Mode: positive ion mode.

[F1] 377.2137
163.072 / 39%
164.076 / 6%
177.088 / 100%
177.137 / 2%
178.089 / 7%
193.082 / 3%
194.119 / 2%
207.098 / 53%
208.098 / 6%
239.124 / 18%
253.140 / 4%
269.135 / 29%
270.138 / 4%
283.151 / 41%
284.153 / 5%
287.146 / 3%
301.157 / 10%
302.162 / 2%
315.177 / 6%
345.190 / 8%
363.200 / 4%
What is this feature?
C14H28N6O6, [M+H]+: COCN(CO)c1nc(N(COC)COC)nc(N(COC)COC)n1 or an isomer (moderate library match). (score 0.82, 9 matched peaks). Observed at 3.0 min.
Annotated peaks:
163.072 = C6H7N6+
177.088 = C7H9N6+
207.098 = C8H11N6O+
239.124 = C11H17N3O3+•
253.140 = C9H21N2O6+
269.135 = C12H19N3O4+•
283.151 = C11H19N6O3+ loss of C3H10O3
287.146 = C10H19N6O4+ loss of C4H10O2

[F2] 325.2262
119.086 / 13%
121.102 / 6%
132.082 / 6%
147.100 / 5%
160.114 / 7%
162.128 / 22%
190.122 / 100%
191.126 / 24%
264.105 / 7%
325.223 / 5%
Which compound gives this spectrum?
The ion is C21H29N2O+. (p = 0.99). Observed at 4.3 min.
Annotated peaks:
119.086 = C9H11+
121.102 = C9H13+
162.128 = C11H16N+
190.122 = C12H16NO+
325.223 = precursor

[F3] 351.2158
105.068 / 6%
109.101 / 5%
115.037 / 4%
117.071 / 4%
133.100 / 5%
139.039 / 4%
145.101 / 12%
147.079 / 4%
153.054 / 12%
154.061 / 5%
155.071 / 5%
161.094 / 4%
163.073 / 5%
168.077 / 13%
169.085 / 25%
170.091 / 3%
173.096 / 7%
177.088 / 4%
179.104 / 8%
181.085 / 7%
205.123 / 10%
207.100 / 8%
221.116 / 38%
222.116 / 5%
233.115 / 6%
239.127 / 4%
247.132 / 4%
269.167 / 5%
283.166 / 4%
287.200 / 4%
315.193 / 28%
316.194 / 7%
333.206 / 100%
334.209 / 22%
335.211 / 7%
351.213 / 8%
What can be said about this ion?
The ion is C20H31O5+. (p = 0.99). Observed at 3.0 min.
Annotated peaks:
109.101 = C8H13+
133.100 = C10H13+
139.039 = C7H7O3+
145.101 = C11H13+
147.079 = C10H11O+
153.054 = C8H9O3+
168.077 = C9H12O3+•
169.085 = C9H13O3+
173.096 = C12H13O+
181.085 = C10H13O3+
207.100 = C12H15O3+
221.116 = C13H17O3+
233.115 = C14H17O3+
287.200 = C19H27O2+ loss of CH2O2 + H2O
315.193 = C20H27O3+ loss of 2 H2O
333.206 = C20H29O4+ loss of H2O
351.213 = precursor

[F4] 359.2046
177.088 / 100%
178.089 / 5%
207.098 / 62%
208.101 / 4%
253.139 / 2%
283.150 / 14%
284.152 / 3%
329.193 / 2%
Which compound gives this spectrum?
The ion is C14H27N6O5+. Class: Organonitrogen compounds. (p = 0.97). Observed at 3.0 min.
Annotated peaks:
177.088 = C7H9N6+
207.098 = C7H15N2O5+
283.150 = C11H19N6O3+ loss of C3H8O2
Chance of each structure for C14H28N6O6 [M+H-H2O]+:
COCN(CO)c1nc(N(COC)COC)nc(N(COC)COC)n1 0.30
not listed 0.70

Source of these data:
Sample origin: Alcyonacea (coral)
MS platform: maXis 4G
Preparation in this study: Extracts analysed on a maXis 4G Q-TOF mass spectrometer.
Material: coral extract
Method: maXis 4G, LC-MS/MS
Dataset: SIO coral
Accession: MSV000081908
